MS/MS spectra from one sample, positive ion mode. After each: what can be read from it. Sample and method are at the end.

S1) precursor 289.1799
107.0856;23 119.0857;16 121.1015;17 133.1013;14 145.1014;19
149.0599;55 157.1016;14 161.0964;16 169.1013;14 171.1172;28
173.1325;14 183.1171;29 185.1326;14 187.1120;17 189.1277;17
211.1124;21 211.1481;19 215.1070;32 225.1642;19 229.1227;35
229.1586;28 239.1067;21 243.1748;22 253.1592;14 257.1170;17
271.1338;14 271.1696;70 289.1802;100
The ion is C18H25O3+. (p = 0.99). Eluted at 558 s.
Chance of each structure for C18H24O3 [M+H]+: Hynapene B, CC1=C(C=CC=CC(=O)O)C2C(C)CC(C)CC2CC1=O, p=0.06; CC(=O)C=CC=C(C)C=CC1=C(C)C(=O)C(O)CC1(C)C, p=0.05; other, p=0.89
Peak formulas, by exact mass: 289.1802 C18H25O3+ (precursor); 271.1696 C18H23O2+ (loss of H2O); 253.1592 C18H21O+ (loss of 2 H2O); 243.1748 C17H23O+ (loss of CH2O2); 229.1586 C16H21O+ (loss of C2H4O2); 229.1227 C15H17O2+ (loss of C3H8O); 225.1642 C17H21+ (loss of CH2O2 + H2O); 215.1070 C14H15O2+ (loss of C4H10O); 211.1481 C16H19+ (loss of C2H6O3); 211.1124 C15H15O+ (loss of C3H10O2); 189.1277 C13H17O+ (loss of C5H8O2); 187.1120 C13H15O+ (loss of C5H10O2); 185.1326 C14H17+ (loss of C4H8O3); 183.1171 C14H15+ (loss of C4H10O3); 173.1325 C13H17+ (loss of C5H8O3); 171.1172 C13H15+ (loss of C5H10O3); 169.1013 C13H13+ (loss of C5H12O3); 161.0964 C11H13O+ (loss of C7H12O2); 157.1016 C12H13+ (loss of C6H12O3); 149.0599 C9H9O2+ (loss of C9H16O); 145.1014 C11H13+ (loss of C7H12O3); 133.1013 C10H13+ (loss of C8H12O3); 121.1015 C9H13+ (loss of C9H12O3); 119.0857 C9H11+ (loss of C9H14O3); 107.0856 C8H11+ (loss of C10H14O3)

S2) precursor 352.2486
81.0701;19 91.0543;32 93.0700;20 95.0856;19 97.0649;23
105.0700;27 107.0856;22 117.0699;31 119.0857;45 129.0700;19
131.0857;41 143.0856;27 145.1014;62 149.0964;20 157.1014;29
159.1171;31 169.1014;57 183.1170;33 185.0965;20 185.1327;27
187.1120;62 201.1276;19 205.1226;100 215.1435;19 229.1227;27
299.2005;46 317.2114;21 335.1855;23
Likely formula C20H30O4 ([M+NH4]+, ion C20H34NO4+). (p = 0.98). Eluted at 557 s.
Peak formulas, by exact mass: 317.2114 C20H29O3+ (loss of H2O + NH3); 299.2005 C20H27O2+ (loss of 2 H2O + NH3); 205.1226 C13H17O2+ (loss of C7H17NO2); 187.1120 C13H15O+ (loss of C7H19NO3); 185.1327 C14H17+ (loss of C6H17NO4); 185.0965 C13H13O+ (loss of C7H21NO3); 183.1170 C14H15+ (loss of C6H19NO4); 169.1014 C13H13+ (loss of C7H21NO4); 159.1171 C12H15+ (loss of C8H19NO4); 157.1014 C12H13+ (loss of C8H21NO4); 149.0964 C10H13O+; 145.1014 C11H13+; 143.0856 C11H11+; 131.0857 C10H11+; 129.0700 C10H9+; 119.0857 C9H11+; 117.0699 C9H9+; 107.0856 C8H11+; 105.0700 C8H9+; 97.0649 C6H9O+; 95.0856 C7H11+; 93.0700 C7H9+; 91.0543 C7H7+; 81.0701 C6H9+

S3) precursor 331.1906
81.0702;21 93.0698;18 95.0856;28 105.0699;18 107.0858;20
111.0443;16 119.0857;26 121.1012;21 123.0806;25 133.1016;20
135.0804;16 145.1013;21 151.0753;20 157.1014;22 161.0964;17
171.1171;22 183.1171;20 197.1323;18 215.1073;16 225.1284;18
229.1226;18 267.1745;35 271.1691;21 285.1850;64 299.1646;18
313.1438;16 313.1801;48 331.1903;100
The ion is C20H27O4+. (p = 1.00). Eluted at 542 s.
Peak formulas, by exact mass: 331.1903 C20H27O4+ (precursor); 313.1801 C20H25O3+ (loss of H2O); 299.1646 C19H23O3+ (loss of CH4O); 285.1850 C19H25O2+ (loss of CH2O2); 271.1691 C18H23O2+ (loss of C2H4O2); 267.1745 C19H23O+ (loss of CH2O2 + H2O); 229.1226 C15H17O2+ (loss of C5H10O2); 225.1284 C16H17O+ (loss of C4H10O3); 215.1073 C14H15O2+ (loss of C6H12O2); 197.1323 C15H17+ (loss of C5H10O4); 183.1171 C14H15+ (loss of C6H12O4); 171.1171 C13H15+ (loss of C7H12O4); 161.0964 C11H13O+ (loss of C9H14O3); 157.1014 C12H13+ (loss of C8H14O4); 151.0753 C9H11O2+ (loss of C11H16O2); 145.1013 C11H13+ (loss of C9H14O4); 135.0804 C9H11O+ (loss of C11H16O3); 133.1016 C10H13+ (loss of C10H14O4); 123.0806 C8H11O+; 121.1012 C9H13+; 119.0857 C9H11+; 111.0443 C6H7O2+; 107.0858 C8H11+; 105.0699 C8H9+; 95.0856 C7H11+; 93.0698 C7H9+; 81.0702 C6H9+

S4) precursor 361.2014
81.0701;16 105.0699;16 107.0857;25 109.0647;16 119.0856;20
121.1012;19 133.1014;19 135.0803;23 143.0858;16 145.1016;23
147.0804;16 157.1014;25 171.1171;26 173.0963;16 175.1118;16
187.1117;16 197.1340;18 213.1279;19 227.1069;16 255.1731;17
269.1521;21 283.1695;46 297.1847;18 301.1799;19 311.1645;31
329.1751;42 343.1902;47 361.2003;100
The ion is C21H29O5+. (p = 1.00). Eluted at 542 s.
Peak formulas, by exact mass: 361.2003 C21H29O5+ (precursor); 343.1902 C21H27O4+ (loss of H2O); 329.1751 C20H25O4+ (loss of CH4O); 311.1645 C20H23O3+ (loss of CH6O2); 301.1799 C19H25O3+ (loss of C2H4O2); 297.1847 C20H25O2+ (loss of CH2O2 + H2O); 283.1695 C19H23O2+ (loss of C2H6O3); 227.1069 C15H15O2+ (loss of C6H14O3); 213.1279 C15H17O+ (loss of C6H12O4); 187.1117 C13H15O+ (loss of C8H14O4); 175.1118 C12H15O+ (loss of C9H14O4); 173.0963 C12H13O+ (loss of C9H16O4); 171.1171 C13H15+ (loss of C8H14O5); 157.1014 C12H13+; 147.0804 C10H11O+; 145.1016 C11H13+; 143.0858 C11H11+; 135.0803 C9H11O+; 133.1014 C10H13+; 121.1012 C9H13+; 119.0856 C9H11+; 109.0647 C7H9O+; 107.0857 C8H11+; 105.0699 C8H9+; 81.0701 C6H9+

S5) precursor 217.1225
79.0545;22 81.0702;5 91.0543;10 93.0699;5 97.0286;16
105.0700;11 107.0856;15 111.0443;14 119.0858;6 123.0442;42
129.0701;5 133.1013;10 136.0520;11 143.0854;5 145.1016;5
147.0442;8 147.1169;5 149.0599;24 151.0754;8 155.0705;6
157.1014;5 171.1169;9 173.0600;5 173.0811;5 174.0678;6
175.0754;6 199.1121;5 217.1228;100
The ion is C14H17O2+. (p = 1.00). Eluted at 561 s.
Peak formulas, by exact mass: 217.1228 C14H17O2+ (precursor); 199.1121 C14H15O+ (loss of H2O); 175.0754 C11H11O2+ (loss of C3H6); 174.0678 C11H10O2+•; 173.0600 C11H9O2+ (loss of C3H8); 171.1169 C13H15+ (loss of CH2O2); 157.1014 C12H13+ (loss of C2H4O2); 151.0754 C9H11O2+ (loss of C5H6); 149.0599 C9H9O2+ (loss of C5H8); 147.1169 C11H15+ (loss of C3H2O2); 147.0442 C9H7O2+ (loss of C5H10); 145.1016 C11H13+ (loss of C3H4O2); 143.0854 C11H11+ (loss of C3H6O2); 136.0520 C8H8O2+•; 133.1013 C10H13+ (loss of C4H4O2); 129.0701 C10H9+ (loss of C4H8O2); 123.0442 C7H7O2+ (loss of C7H10); 119.0858 C9H11+ (loss of C5H6O2); 111.0443 C6H7O2+ (loss of C8H10); 107.0856 C8H11+ (loss of C6H6O2); 105.0700 C8H9+ (loss of C6H8O2); 97.0286 C5H5O2+ (loss of C9H12); 93.0699 C7H9+ (loss of C7H8O2); 91.0543 C7H7+ (loss of C7H10O2); 81.0702 C6H9+ (loss of C8H8O2); 79.0545 C6H7+ (loss of C8H10O2)

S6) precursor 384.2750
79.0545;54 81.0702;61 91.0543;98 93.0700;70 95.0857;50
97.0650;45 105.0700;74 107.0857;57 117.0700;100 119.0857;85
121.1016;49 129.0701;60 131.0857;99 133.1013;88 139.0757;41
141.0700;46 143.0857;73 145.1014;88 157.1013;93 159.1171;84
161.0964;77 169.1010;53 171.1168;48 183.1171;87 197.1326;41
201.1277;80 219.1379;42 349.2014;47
The ion is C21H38NO5+. (p = 0.99). Eluted at 526 s.
Peak formulas, by exact mass: 201.1277 C14H17O+ (loss of C7H21NO4); 197.1326 C15H17+ (loss of C6H21NO5); 183.1171 C14H15+; 171.1168 C13H15+; 169.1010 C13H13+; 161.0964 C11H13O+; 159.1171 C12H15+; 157.1013 C12H13+; 145.1014 C11H13+; 143.0857 C11H11+; 141.0700 C11H9+; 139.0757 C8H11O2+; 133.1013 C10H13+; 131.0857 C10H11+; 129.0701 C10H9+; 121.1016 C9H13+; 119.0857 C9H11+; 117.0700 C9H9+; 107.0857 C8H11+; 105.0700 C8H9+; 97.0650 C6H9O+; 95.0857 C7H11+; 93.0700 C7H9+; 91.0543 C7H7+; 81.0702 C6H9+; 79.0545 C6H7+

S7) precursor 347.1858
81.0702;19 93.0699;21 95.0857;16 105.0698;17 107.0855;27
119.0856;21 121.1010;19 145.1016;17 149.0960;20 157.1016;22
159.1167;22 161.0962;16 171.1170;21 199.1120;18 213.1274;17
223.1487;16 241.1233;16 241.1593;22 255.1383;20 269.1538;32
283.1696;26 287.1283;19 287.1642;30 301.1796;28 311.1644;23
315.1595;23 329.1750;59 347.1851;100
The ion is C20H27O5+. (p = 1.00). Eluted at 525 s.
Peak formulas, by exact mass: 347.1851 C20H27O5+ (precursor); 329.1750 C20H25O4+ (loss of H2O); 315.1595 C19H23O4+ (loss of CH4O); 311.1644 C20H23O3+ (loss of 2 H2O); 301.1796 C19H25O3+ (loss of CH2O2); 287.1642 C18H23O3+ (loss of C2H4O2); 287.1283 C17H19O4+ (loss of C3H8O); 283.1696 C19H23O2+ (loss of CH2O2 + H2O); 269.1538 C18H21O2+ (loss of C2H6O3); 255.1383 C17H19O2+ (loss of C3H8O3); 241.1593 C17H21O+ (loss of C3H6O4); 241.1233 C16H17O2+ (loss of C4H10O3); 223.1487 C17H19+ (loss of C3H8O5); 213.1274 C15H17O+ (loss of C5H10O4); 199.1120 C14H15O+ (loss of C6H12O4); 171.1170 C13H15+ (loss of C7H12O5); 161.0962 C11H13O+ (loss of C9H14O4); 159.1167 C12H15+ (loss of C8H12O5); 157.1016 C12H13+ (loss of C8H14O5); 149.0960 C10H13O+ (loss of C10H14O4); 145.1016 C11H13+; 121.1010 C9H13+; 119.0856 C9H11+; 107.0855 C8H11+; 105.0698 C8H9+; 95.0857 C7H11+; 93.0699 C7H9+; 81.0702 C6H9+

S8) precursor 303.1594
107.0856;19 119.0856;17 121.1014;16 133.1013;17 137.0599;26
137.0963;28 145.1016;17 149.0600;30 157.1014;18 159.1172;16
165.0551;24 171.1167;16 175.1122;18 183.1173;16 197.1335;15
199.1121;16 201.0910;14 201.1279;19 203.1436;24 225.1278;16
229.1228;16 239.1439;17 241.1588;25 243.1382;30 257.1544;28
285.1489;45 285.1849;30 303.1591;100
The ion is C18H23O4+. (p = 0.99). Eluted at 546 s.
Peak formulas, by exact mass: 303.1591 C18H23O4+ (precursor); 285.1489 C18H21O3+ (loss of H2O); 257.1544 C17H21O2+ (loss of CH2O2); 243.1382 C16H19O2+ (loss of C2H4O2); 241.1588 C17H21O+ (loss of CH2O3); 239.1439 C17H19O+ (loss of CH2O2 + H2O); 229.1228 C15H17O2+ (loss of C3H6O2); 225.1278 C16H17O+ (loss of C2H6O3); 203.1436 C14H19O+ (loss of C4H4O3); 201.1279 C14H17O+ (loss of C4H6O3); 201.0910 C13H13O2+ (loss of C5H10O2); 199.1121 C14H15O+ (loss of C4H8O3); 197.1335 C15H17+ (loss of C3H6O4); 183.1173 C14H15+ (loss of C4H8O4); 175.1122 C12H15O+ (loss of C6H8O3); 171.1167 C13H15+ (loss of C5H8O4); 165.0551 C9H9O3+ (loss of C9H14O); 159.1172 C12H15+ (loss of C6H8O4); 157.1014 C12H13+ (loss of C6H10O4); 149.0600 C9H9O2+ (loss of C9H14O2); 145.1016 C11H13+ (loss of C7H10O4); 137.0963 C9H13O+ (loss of C9H10O3); 137.0599 C8H9O2+ (loss of C10H14O2); 133.1013 C10H13+ (loss of C8H10O4); 121.1014 C9H13+ (loss of C9H10O4); 119.0856 C9H11+ (loss of C9H12O4); 107.0856 C8H11+ (loss of C10H12O4)

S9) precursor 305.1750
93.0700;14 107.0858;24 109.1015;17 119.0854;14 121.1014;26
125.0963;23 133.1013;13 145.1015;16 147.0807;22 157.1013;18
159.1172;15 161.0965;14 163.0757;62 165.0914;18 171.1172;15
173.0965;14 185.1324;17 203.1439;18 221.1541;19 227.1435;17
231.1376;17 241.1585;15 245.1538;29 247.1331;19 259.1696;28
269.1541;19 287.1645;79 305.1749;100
The ion is C18H25O4+. (p = 1.00). Eluted at 543 s.
Peak formulas, by exact mass: 305.1749 C18H25O4+ (precursor); 287.1645 C18H23O3+ (loss of H2O); 269.1541 C18H21O2+ (loss of 2 H2O); 259.1696 C17H23O2+ (loss of CH2O2); 247.1331 C15H19O3+ (loss of C3H6O); 245.1538 C16H21O2+ (loss of C2H4O2); 241.1585 C17H21O+ (loss of CH2O2 + H2O); 231.1376 C15H19O2+ (loss of C3H6O2); 227.1435 C16H19O+ (loss of C2H6O3); 221.1541 C14H21O2+ (loss of C4H4O2); 203.1439 C14H19O+ (loss of C4H6O3); 185.1324 C14H17+ (loss of C4H8O4); 173.0965 C12H13O+ (loss of C6H12O3); 171.1172 C13H15+ (loss of C5H10O4); 165.0914 C10H13O2+ (loss of C8H12O2); 163.0757 C10H11O2+ (loss of C8H14O2); 161.0965 C11H13O+ (loss of C7H12O3); 159.1172 C12H15+ (loss of C6H10O4); 157.1013 C12H13+ (loss of C6H12O4); 147.0807 C10H11O+ (loss of C8H14O3); 145.1015 C11H13+ (loss of C7H12O4); 133.1013 C10H13+ (loss of C8H12O4); 125.0963 C8H13O+ (loss of C10H12O3); 121.1014 C9H13+ (loss of C9H12O4); 119.0854 C9H11+ (loss of C9H14O4); 109.1015 C8H13+ (loss of C10H12O4); 107.0858 C8H11+ (loss of C10H14O4); 93.0700 C7H9+

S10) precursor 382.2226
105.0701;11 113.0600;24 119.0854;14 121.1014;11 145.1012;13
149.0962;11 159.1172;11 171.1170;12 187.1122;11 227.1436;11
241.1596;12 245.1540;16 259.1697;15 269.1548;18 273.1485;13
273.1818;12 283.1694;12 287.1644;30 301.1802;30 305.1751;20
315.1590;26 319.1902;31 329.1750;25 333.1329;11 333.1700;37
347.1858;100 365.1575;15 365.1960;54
Likely formula C20H28O6 ([M+NH4]+, ion C20H32NO6+). (p = 0.96). Eluted at 525 s.
Peak formulas, by exact mass: 365.1960 C20H29O6+ (loss of NH3); 347.1858 C20H27O5+ (loss of H2O + NH3); 333.1700 C19H25O5+ (loss of CH7NO); 329.1750 C20H25O4+ (loss of 2 H2O + NH3); 319.1902 C19H27O4+ (loss of CH5NO2); 315.1590 C19H23O4+ (loss of CH9NO2); 305.1751 C18H25O4+ (loss of C2H7NO2); 301.1802 C19H25O3+ (loss of CH7NO3); 287.1644 C18H23O3+ (loss of C2H9NO3); 283.1694 C19H23O2+ (loss of CH9NO4); 273.1485 C17H21O3+ (loss of C3H11NO3); 269.1548 C18H21O2+ (loss of C2H11NO4); 259.1697 C17H23O2+ (loss of C3H9NO4); 245.1540 C16H21O2+ (loss of C4H11NO4); 241.1596 C17H21O+ (loss of C3H11NO5); 187.1122 C13H15O+ (loss of C7H17NO5); 171.1170 C13H15+; 159.1172 C12H15+; 149.0962 C10H13O+; 145.1012 C11H13+; 121.1014 C9H13+; 119.0854 C9H11+; 113.0600 C6H9O2+; 105.0701 C8H9+

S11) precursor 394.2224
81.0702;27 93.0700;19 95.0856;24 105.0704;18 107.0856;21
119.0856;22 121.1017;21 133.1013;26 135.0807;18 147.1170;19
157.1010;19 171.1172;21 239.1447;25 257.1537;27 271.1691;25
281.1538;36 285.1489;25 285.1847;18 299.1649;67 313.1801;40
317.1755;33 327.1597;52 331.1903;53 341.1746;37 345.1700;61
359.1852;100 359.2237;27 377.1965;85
Likely formula C21H28O6 ([M+NH4]+, ion C21H32NO6+). (p = 0.95). Eluted at 534 s.
Peak formulas, by exact mass: 377.1965 C21H29O6+ (loss of NH3); 359.1852 C21H27O5+ (loss of H2O + NH3); 345.1700 C20H25O5+ (loss of CH7NO); 341.1746 C21H25O4+ (loss of 2 H2O + NH3); 331.1903 C20H27O4+ (loss of CH5NO2); 327.1597 C20H23O4+ (loss of CH9NO2); 317.1755 C19H25O4+ (loss of C2H7NO2); 313.1801 C20H25O3+ (loss of CH7NO3); 299.1649 C19H23O3+ (loss of C2H9NO3); 285.1847 C19H25O2+ (loss of C2H7NO4); 285.1489 C18H21O3+ (loss of C3H11NO3); 281.1538 C19H21O2+ (loss of C2H11NO4); 271.1691 C18H23O2+ (loss of C3H9NO4); 257.1537 C17H21O2+ (loss of C4H11NO4); 171.1172 C13H15+; 157.1010 C12H13+; 147.1170 C11H15+; 135.0807 C9H11O+; 133.1013 C10H13+; 121.1017 C9H13+; 119.0856 C9H11+; 107.0856 C8H11+; 105.0704 C8H9+; 95.0856 C7H11+; 93.0700 C7H9+; 81.0702 C6H9+

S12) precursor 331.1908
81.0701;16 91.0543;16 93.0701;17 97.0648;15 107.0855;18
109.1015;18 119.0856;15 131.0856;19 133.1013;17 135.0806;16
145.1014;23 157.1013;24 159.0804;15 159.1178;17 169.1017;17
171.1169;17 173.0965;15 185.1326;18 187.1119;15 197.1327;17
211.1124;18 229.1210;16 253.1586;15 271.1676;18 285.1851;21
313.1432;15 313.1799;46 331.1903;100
The ion is C20H27O4+. (p = 1.00). Eluted at 526 s.
Peak formulas, by exact mass: 331.1903 C20H27O4+ (precursor); 313.1799 C20H25O3+ (loss of H2O); 285.1851 C19H25O2+ (loss of CH2O2); 253.1586 C18H21O+ (loss of C2H6O3); 211.1124 C15H15O+ (loss of C5H12O3); 197.1327 C15H17+ (loss of C5H10O4); 187.1119 C13H15O+ (loss of C7H12O3); 185.1326 C14H17+ (loss of C6H10O4); 173.0965 C12H13O+ (loss of C8H14O3); 171.1169 C13H15+ (loss of C7H12O4); 169.1017 C13H13+ (loss of C7H14O4); 159.1178 C12H15+ (loss of C8H12O4); 159.0804 C11H11O+ (loss of C9H16O3); 157.1013 C12H13+ (loss of C8H14O4); 145.1014 C11H13+ (loss of C9H14O4); 135.0806 C9H11O+ (loss of C11H16O3); 133.1013 C10H13+ (loss of C10H14O4); 131.0856 C10H11+; 119.0856 C9H11+; 109.1015 C8H13+; 107.0855 C8H11+; 97.0648 C6H9O+; 93.0701 C7H9+; 91.0543 C7H7+; 81.0701 C6H9+

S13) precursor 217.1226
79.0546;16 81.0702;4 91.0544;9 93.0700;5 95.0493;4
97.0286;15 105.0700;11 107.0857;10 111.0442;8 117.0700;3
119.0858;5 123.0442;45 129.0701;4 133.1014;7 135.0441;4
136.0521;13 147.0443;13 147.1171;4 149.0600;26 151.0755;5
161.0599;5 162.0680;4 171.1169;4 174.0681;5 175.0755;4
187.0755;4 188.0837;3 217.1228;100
The ion is C14H17O2+. (p = 1.00). Eluted at 555 s.
Peak formulas, by exact mass: 217.1228 C14H17O2+ (precursor); 187.0755 C12H11O2+ (loss of C2H6); 175.0755 C11H11O2+ (loss of C3H6); 174.0681 C11H10O2+•; 171.1169 C13H15+ (loss of CH2O2); 161.0599 C10H9O2+ (loss of C4H8); 151.0755 C9H11O2+ (loss of C5H6); 149.0600 C9H9O2+ (loss of C5H8); 147.1171 C11H15+ (loss of C3H2O2); 147.0443 C9H7O2+ (loss of C5H10); 136.0521 C8H8O2+•; 135.0441 C8H7O2+ (loss of C6H10); 133.1014 C10H13+ (loss of C4H4O2); 129.0701 C10H9+ (loss of C4H8O2); 123.0442 C7H7O2+ (loss of C7H10); 119.0858 C9H11+ (loss of C5H6O2); 117.0700 C9H9+ (loss of C5H8O2); 111.0442 C6H7O2+ (loss of C8H10); 107.0857 C8H11+ (loss of C6H6O2); 105.0700 C8H9+ (loss of C6H8O2); 97.0286 C5H5O2+ (loss of C9H12); 95.0493 C6H7O+ (loss of C8H10O); 93.0700 C7H9+ (loss of C7H8O2); 91.0544 C7H7+ (loss of C7H10O2); 81.0702 C6H9+ (loss of C8H8O2); 79.0546 C6H7+ (loss of C8H10O2)

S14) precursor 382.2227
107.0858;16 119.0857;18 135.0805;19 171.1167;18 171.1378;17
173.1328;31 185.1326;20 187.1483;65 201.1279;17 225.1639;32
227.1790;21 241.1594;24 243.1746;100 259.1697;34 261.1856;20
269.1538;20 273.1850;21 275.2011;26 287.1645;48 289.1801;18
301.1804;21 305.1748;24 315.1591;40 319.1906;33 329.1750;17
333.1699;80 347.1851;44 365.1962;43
Likely formula C20H28O6 ([M+NH4]+, ion C20H32NO6+). (p = 0.99). Eluted at 543 s.
Peak formulas, by exact mass: 365.1962 C20H29O6+ (loss of NH3); 347.1851 C20H27O5+ (loss of H2O + NH3); 333.1699 C19H25O5+ (loss of CH7NO); 329.1750 C20H25O4+ (loss of 2 H2O + NH3); 319.1906 C19H27O4+ (loss of CH5NO2); 315.1591 C19H23O4+ (loss of CH9NO2); 305.1748 C18H25O4+ (loss of C2H7NO2); 301.1804 C19H25O3+ (loss of CH7NO3); 289.1801 C18H25O3+ (loss of C2H7NO3); 287.1645 C18H23O3+ (loss of C2H9NO3); 275.2011 C18H27O2+ (loss of C2H5NO4); 273.1850 C18H25O2+ (loss of C2H7NO4); 269.1538 C18H21O2+ (loss of C2H11NO4); 261.1856 C17H25O2+ (loss of C3H7NO4); 259.1697 C17H23O2+ (loss of C3H9NO4); 243.1746 C17H23O+ (loss of C3H9NO5); 241.1594 C17H21O+ (loss of C3H11NO5); 227.1790 C17H23+ (loss of C3H9NO6); 225.1639 C17H21+ (loss of C3H11NO6); 201.1279 C14H17O+ (loss of C6H15NO5); 187.1483 C14H19+ (loss of C6H13NO6); 185.1326 C14H17+ (loss of C6H15NO6); 173.1328 C13H17+; 171.1378 C10H19O2+; 171.1167 C13H15+; 135.0805 C9H11O+; 119.0857 C9H11+; 107.0858 C8H11+

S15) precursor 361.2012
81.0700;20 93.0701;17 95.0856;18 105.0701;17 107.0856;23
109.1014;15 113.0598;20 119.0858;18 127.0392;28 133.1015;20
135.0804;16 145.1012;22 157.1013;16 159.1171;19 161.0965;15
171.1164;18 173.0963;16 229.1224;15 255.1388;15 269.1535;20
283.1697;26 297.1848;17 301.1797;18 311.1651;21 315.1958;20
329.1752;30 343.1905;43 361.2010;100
The ion is C21H29O5+. (p = 1.00). Eluted at 535 s.
Peak formulas, by exact mass: 361.2010 C21H29O5+ (precursor); 343.1905 C21H27O4+ (loss of H2O); 329.1752 C20H25O4+ (loss of CH4O); 315.1958 C20H27O3+ (loss of CH2O2); 311.1651 C20H23O3+ (loss of CH6O2); 301.1797 C19H25O3+ (loss of C2H4O2); 297.1848 C20H25O2+ (loss of CH2O2 + H2O); 283.1697 C19H23O2+ (loss of C2H6O3); 269.1535 C18H21O2+ (loss of C3H8O3); 255.1388 C17H19O2+ (loss of C4H10O3); 229.1224 C15H17O2+ (loss of C6H12O3); 173.0963 C12H13O+ (loss of C9H16O4); 171.1164 C13H15+ (loss of C8H14O5); 161.0965 C11H13O+; 159.1171 C12H15+; 157.1013 C12H13+; 145.1012 C11H13+; 135.0804 C9H11O+; 133.1015 C10H13+; 127.0392 C6H7O3+; 119.0858 C9H11+; 113.0598 C6H9O2+; 109.1014 C8H13+; 107.0856 C8H11+; 105.0701 C8H9+; 95.0856 C7H11+; 93.0701 C7H9+; 81.0700 C6H9+

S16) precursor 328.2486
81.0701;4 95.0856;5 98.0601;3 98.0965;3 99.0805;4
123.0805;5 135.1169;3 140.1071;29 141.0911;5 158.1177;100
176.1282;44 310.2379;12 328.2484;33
C18H33NO4, [M+H]+, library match (level 2). SMILES C1C(=O)OC(C)CCCCCCCC(=O)NC(CC(C)C)C1O. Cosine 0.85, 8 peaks. Eluted at 526 s.
Peak formulas, by exact mass: 328.2484 C18H34NO4+ (precursor); 310.2379 C18H32NO3+ (loss of H2O); 176.1282 C8H18NO3+ (loss of C10H16O); 158.1177 C8H16NO2+ (loss of C10H18O2); 140.1071 C8H14NO+ (loss of C10H20O3); 135.1169 C10H15+ (loss of C8H19NO4); 123.0805 C8H11O+

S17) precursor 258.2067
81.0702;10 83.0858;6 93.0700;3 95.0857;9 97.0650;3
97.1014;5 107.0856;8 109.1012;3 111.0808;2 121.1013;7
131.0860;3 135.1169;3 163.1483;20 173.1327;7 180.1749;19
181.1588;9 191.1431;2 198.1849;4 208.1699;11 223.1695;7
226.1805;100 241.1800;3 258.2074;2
The ion is C14H28NO3+. Class: Fatty Acyls. (p = 1.00). Eluted at 543 s.
Peak formulas, by exact mass: 258.2074 C14H28NO3+ (precursor); 226.1805 C13H24NO2+ (loss of CH4O); 223.1695 C14H23O2+ (loss of H2O + NH3); 208.1699 C13H22NO+ (loss of CH6O2); 181.1588 C12H21O+ (loss of C2H7NO2); 180.1749 C12H22N+ (loss of C2H6O3); 173.1327 C13H17+ (loss of CH11NO3); 163.1483 C12H19+ (loss of C2H9NO3); 121.1013 C9H13+ (loss of C5H15NO3); 107.0856 C8H11+ (loss of C6H17NO3); 97.1014 C7H13+ (loss of C7H15NO3); 95.0857 C7H11+ (loss of C7H17NO3); 83.0858 C6H11+ (loss of C8H17NO3); 81.0702 C6H9+ (loss of C8H19NO3)

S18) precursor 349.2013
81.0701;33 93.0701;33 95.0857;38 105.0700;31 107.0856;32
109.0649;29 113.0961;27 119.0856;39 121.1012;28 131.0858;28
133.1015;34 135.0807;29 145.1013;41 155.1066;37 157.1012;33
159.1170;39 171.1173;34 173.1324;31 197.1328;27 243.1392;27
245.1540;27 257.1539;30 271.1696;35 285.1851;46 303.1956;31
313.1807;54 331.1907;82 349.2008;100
The ion is C20H29O5+. (p = 1.00). Eluted at 521 s.
Peak formulas, by exact mass: 349.2008 C20H29O5+ (precursor); 331.1907 C20H27O4+ (loss of H2O); 313.1807 C20H25O3+ (loss of 2 H2O); 303.1956 C19H27O3+ (loss of CH2O2); 285.1851 C19H25O2+ (loss of CH2O2 + H2O); 271.1696 C18H23O2+ (loss of C2H6O3); 257.1539 C17H21O2+ (loss of C3H8O3); 245.1540 C16H21O2+ (loss of C4H8O3); 243.1392 C16H19O2+ (loss of C4H10O3); 197.1328 C15H17+ (loss of C5H12O5); 173.1324 C13H17+ (loss of C7H12O5); 171.1173 C13H15+ (loss of C7H14O5); 159.1170 C12H15+ (loss of C8H14O5); 157.1012 C12H13+ (loss of C8H16O5); 155.1066 C9H15O2+ (loss of C11H14O3); 145.1013 C11H13+; 135.0807 C9H11O+; 133.1015 C10H13+; 131.0858 C10H11+; 121.1012 C9H13+; 119.0856 C9H11+; 113.0961 C7H13O+; 109.0649 C7H9O+; 107.0856 C8H11+; 105.0700 C8H9+; 95.0857 C7H11+; 93.0701 C7H9+; 81.0701 C6H9+

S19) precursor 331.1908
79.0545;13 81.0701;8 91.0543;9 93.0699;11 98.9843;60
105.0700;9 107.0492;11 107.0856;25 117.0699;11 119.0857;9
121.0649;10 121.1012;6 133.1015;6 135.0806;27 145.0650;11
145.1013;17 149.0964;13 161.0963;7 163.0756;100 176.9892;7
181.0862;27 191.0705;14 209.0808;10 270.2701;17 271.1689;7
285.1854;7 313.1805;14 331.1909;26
The ion is C20H27O4+. (p = 1.00). Eluted at 556 s.
Peak formulas, by exact mass: 331.1909 C20H27O4+ (precursor); 313.1805 C20H25O3+ (loss of H2O); 285.1854 C19H25O2+ (loss of CH2O2); 271.1689 C18H23O2+ (loss of C2H4O2); 209.0808 C11H13O4+ (loss of C9H14); 191.0705 C11H11O3+ (loss of C9H16O); 181.0862 C10H13O3+ (loss of C10H14O); 163.0756 C10H11O2+ (loss of C10H16O2); 161.0963 C11H13O+ (loss of C9H14O3); 149.0964 C10H13O+ (loss of C10H14O3); 145.1013 C11H13+ (loss of C9H14O4); 145.0650 C10H9O+ (loss of C10H18O3); 135.0806 C9H11O+ (loss of C11H16O3); 133.1015 C10H13+ (loss of C10H14O4); 121.1012 C9H13+; 121.0649 C8H9O+; 119.0857 C9H11+; 117.0699 C9H9+; 107.0856 C8H11+; 107.0492 C7H7O+; 105.0700 C8H9+; 93.0699 C7H9+; 91.0543 C7H7+; 81.0701 C6H9+; 79.0545 C6H7+

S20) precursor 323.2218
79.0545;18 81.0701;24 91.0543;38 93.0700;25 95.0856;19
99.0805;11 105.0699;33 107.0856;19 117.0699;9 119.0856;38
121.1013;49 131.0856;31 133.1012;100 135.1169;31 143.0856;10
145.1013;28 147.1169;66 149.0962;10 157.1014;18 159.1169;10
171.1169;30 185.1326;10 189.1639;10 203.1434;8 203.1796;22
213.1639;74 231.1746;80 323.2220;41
Level 3: related to the [M+H]+ ion of Dihydrotestosterone, CC12CCC3C(CCC4CC(=O)CCC43C)C1CCC2O, with +O2 (+31.9898 Da). Likely C19H30O4, observed as [M+H]+. Treat the relationship as a lead only. Eluted at 547 s.
Peak formulas, by exact mass: 323.2220 C19H31O4+ (precursor); 213.1639 C16H21+ (loss of C3H10O4); 203.1796 C15H23+ (loss of C4H8O4); 189.1639 C14H21+ (loss of C5H10O4); 171.1169 C13H15+ (loss of C6H16O4); 159.1169 C12H15+ (loss of C7H16O4); 157.1014 C12H13+ (loss of C7H18O4); 147.1169 C11H15+ (loss of C8H16O4); 145.1013 C11H13+ (loss of C8H18O4); 143.0856 C11H11+ (loss of C8H20O4); 135.1169 C10H15+ (loss of C9H16O4); 133.1012 C10H13+ (loss of C9H18O4); 131.0856 C10H11+ (loss of C9H20O4); 121.1013 C9H13+; 119.0856 C9H11+; 117.0699 C9H9+; 107.0856 C8H11+; 105.0699 C8H9+; 99.0805 C6H11O+; 95.0856 C7H11+; 93.0700 C7H9+; 91.0543 C7H7+; 81.0701 C6H9+; 79.0545 C6H7+

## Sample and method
Source given for the study: Ocean Environmental Samples
Acquired on: Q Exactive
Study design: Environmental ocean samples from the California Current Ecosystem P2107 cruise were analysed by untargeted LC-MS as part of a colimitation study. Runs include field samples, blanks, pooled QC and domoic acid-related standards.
Method: Q Exactive
Study: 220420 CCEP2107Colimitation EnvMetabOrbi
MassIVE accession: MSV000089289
